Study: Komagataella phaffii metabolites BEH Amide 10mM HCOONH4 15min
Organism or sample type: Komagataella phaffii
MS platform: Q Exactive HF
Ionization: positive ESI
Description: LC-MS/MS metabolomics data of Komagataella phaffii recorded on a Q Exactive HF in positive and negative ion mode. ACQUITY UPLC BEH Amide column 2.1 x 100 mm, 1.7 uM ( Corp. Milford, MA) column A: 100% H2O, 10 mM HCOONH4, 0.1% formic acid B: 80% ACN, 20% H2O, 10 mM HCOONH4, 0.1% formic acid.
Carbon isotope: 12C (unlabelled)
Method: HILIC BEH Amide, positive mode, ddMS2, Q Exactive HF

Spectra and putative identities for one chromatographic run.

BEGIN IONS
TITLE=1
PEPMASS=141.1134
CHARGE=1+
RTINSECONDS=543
58.065 6 C3H8N+ (C3H5N3 lost)
67.983 1
71.060 7 C3H7N2+ (C3H6N2 lost)
85.076 33 C4H9N2+ (C2H4N2 lost)
92.942 1
98.071 20 C4H8N3+ (C2H5N lost)
112.087 66 C5H10N3+ (CH3N lost)
141.113 100 precursor
END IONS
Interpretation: C6H12N4, seen as [M+H]+. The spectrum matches Methenamine, C1N2CN3CN1CN(C2)C3 (MSI level 2).

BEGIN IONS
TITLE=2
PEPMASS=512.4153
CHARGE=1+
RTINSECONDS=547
81.090 5
89.060 100 C4H9O2+
121.989 5
133.086 70 C6H13O3+
177.112 12 C8H17O4+
260.293 4
303.208 5
303.224 8
327.200 5
410.728 5
480.391 5 C25H54NO7+ (CH4O lost)
END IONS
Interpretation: C26H58NO8+; most likely C26H54O8 as [M+NH4]+. No structure assigned. Class: Organooxygen compounds.
Structure candidates for C26H54O8 [M+NH4]+, most likely first: Dodecylheptaglycol, CCCCCCCCCCCCOCCOCCOCCOCCOCCOCCOCCO (0.30); CCCCCCCCCCC(C)OCCOCCOCCOCCOCCOCCOCCO (in silico) (0.05); not listed (0.65)

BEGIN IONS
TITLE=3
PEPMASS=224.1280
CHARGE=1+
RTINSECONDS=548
58.065 19 C3H8N+
74.034 6
86.114 8
93.070 16 C7H9+
113.964 19
117.022 6
121.065 20 C8H9O+
141.958 14
155.975 7
156.983 9
159.969 18
165.055 66 C9H9O3+ (C3H9N lost)
177.956 9
224.128 100 precursor
END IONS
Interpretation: Composition C12H18NO3+; not identified further.

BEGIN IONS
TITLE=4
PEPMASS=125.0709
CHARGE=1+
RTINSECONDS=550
83.060 4 C4H7N2+ (C2H2O lost)
84.044 45 C4H6NO+ (C2H3N lost)
86.101 3
98.900 3
101.049 3
125.071 100 precursor
END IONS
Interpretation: Composition C6H9N2O+; not identified further.

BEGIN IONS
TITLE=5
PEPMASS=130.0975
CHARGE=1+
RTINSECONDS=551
52.023 17
57.070 64 C4H9+ (CH3N3O lost)
64.041 20
71.961 19
73.009 16
74.094 18
74.096 100 C4H12N+ (CN2O lost)
84.081 23
88.096 20
END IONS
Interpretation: C5H12N3O+; most likely C5H11N3O as [M+H]+. No structure assigned.

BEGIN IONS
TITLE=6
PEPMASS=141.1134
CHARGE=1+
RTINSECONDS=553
50.915 1
58.065 8 C3H8N+ (C3H5N3 lost)
63.065 1
66.882 1
71.060 6 C3H7N2+ (C3H6N2 lost)
85.076 35 C4H9N2+ (C2H4N2 lost)
98.071 22 C4H8N3+ (C2H5N lost)
112.087 73 C5H10N3+ (CH3N lost)
131.970 1
141.114 100 precursor
END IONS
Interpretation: [M+H]+ of Methenamine (C6H12N4); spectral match. C1N2CN3CN1CN(C2)C3

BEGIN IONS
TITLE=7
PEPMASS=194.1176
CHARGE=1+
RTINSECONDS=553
58.065 11 C3H8N+
79.039 2
81.870 3
135.044 33 C8H7O2+ (C3H9N lost)
137.116 3
137.872 3
183.200 3
194.118 100 precursor
END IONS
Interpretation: C11H16NO2+; most likely C11H15NO2 as [M+H]+. No structure assigned.
Structure candidates for C11H15NO2 [M+H]+, most likely first: 1,3-Benzodioxolylbutanamine, CCC(N)Cc1ccc2c(c1)OCO2 (0.12); not listed (0.88)

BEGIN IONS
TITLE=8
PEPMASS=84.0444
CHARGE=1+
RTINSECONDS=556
56.050 15 C3H6N+ (CO lost)
79.951 4
84.044 100 precursor
END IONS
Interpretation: Composition C4H6NO+; not identified further. May be an in-source fragment.
